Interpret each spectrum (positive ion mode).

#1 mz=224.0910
113.963|285; 149.059|442 <C9H9O2+ (C2H5NO2 lost)>; 159.969|396; 160.051|682 <C10H8O2+•>; 164.034|503 <C8H6NO3+ (C3H8O lost)>;
169.057|246; 177.054|237 <C10H9O3+ (CH5NO lost)>; 181.085|341 <C10H13O3+ (HNCO lost)>; 207.064|501 <C11H11O4+ (NH3 lost)>; 224.091|1000 <C11H14NO4+ (precursor)>
Annotation: Ion formula C11H14NO4+; adduct and structure open. Elutes at 3.1 min.

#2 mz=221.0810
69.033|297 <C4H5O+ (C8H8O3 lost)>; 83.049|45 <C5H7O+ (C7H6O3 lost)>; 111.044|522 <C6H7O2+ (C6H6O2 lost)>; 165.054|43 <C9H9O3+ (C3H4O lost)>; 175.075|69 <C11H11O2+ (CH2O2 lost)>;
177.054|46 <C10H9O3+ (C2H4O lost)>; 191.071|43 <C11H11O3+ (CH2O lost)>; 193.085|92 <C11H13O3+ (CO lost)>; 203.070|47 <C12H11O3+ (H2O lost)>; 221.080|1000 <C12H13O4+ (precursor)>
Annotation: Ion formula C12H13O4+; adduct and structure open. Elutes at 3.1 min.

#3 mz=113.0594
67.054|64 <C5H7+ (CH2O2 lost)>; 68.049|40; 69.033|665 <C4H5O+ (C2H4O lost)>; 70.029|92; 71.049|41 <C4H7O+ (C2H2O lost)>;
79.054|44; 95.049|43 <C6H7O+ (H2O lost)>; 96.008|50; 96.081|97; 113.059|1000 <C6H9O2+ (precursor)>
Annotation: Ion formula C6H9O2+; adduct and structure open. May be an in-source fragment. Elutes at 3.1 min.

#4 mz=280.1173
105.070|346 <C8H9+ (C6H9NO5 lost)>; 133.064|463 <C9H9O+ (C5H9NO4 lost)>; 151.075|250 <C9H11O2+ (C5H7NO3 lost)>; 159.080|264 <C11H11O+ (C3H7NO4 lost)>; 161.059|1000 <C10H9O2+ (C4H9NO3 lost)>;
176.070|354 <C10H10NO2+ (C4H8O3 lost)>; 179.070|756 <C10H11O3+ (C4H7NO2 lost)>; 187.075|239 <C12H11O2+ (C2H7NO3 lost)>; 208.096|492 <C11H14NO3+ (C3H4O2 lost)>; 280.117|288 <C14H18NO5+ (precursor)>
Annotation: Ion formula C14H18NO5+; adduct and structure open. Elutes at 3.1 min.

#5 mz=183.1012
113.963|138; 122.060|85; 123.044|216 <C7H7O2+ (C3H8O lost)>; 123.080|80 <C8H11O+ (C2H4O2 lost)>; 125.059|77 <C7H9O2+ (C3H6O lost)>;
131.974|60; 139.075|68 <C8H11O2+ (C2H4O lost)>; 151.075|112 <C9H11O2+ (CH4O lost)>; 165.090|64 <C10H13O2+ (H2O lost)>; 183.101|1000 <C10H15O3+ (precursor)>
Annotation: C10H15O3+; most likely C10H14O3 as [M+H]+. No structure assigned. Elutes at 3.1 min.

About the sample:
Sample origin: Alternaria
MS platform: Q Exactive
Study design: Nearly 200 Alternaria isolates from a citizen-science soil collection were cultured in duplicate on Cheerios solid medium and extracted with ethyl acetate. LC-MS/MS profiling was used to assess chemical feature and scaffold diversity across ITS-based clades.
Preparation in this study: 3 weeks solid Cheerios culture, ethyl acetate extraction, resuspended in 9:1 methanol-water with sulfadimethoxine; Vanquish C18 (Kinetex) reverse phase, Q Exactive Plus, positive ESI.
Extract: ethyl acetate
Method: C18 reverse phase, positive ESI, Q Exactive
Material: fungal culture extract
Time: 3 weeks
Study: Chemical and Genetic Fungal Diversity
MassIVE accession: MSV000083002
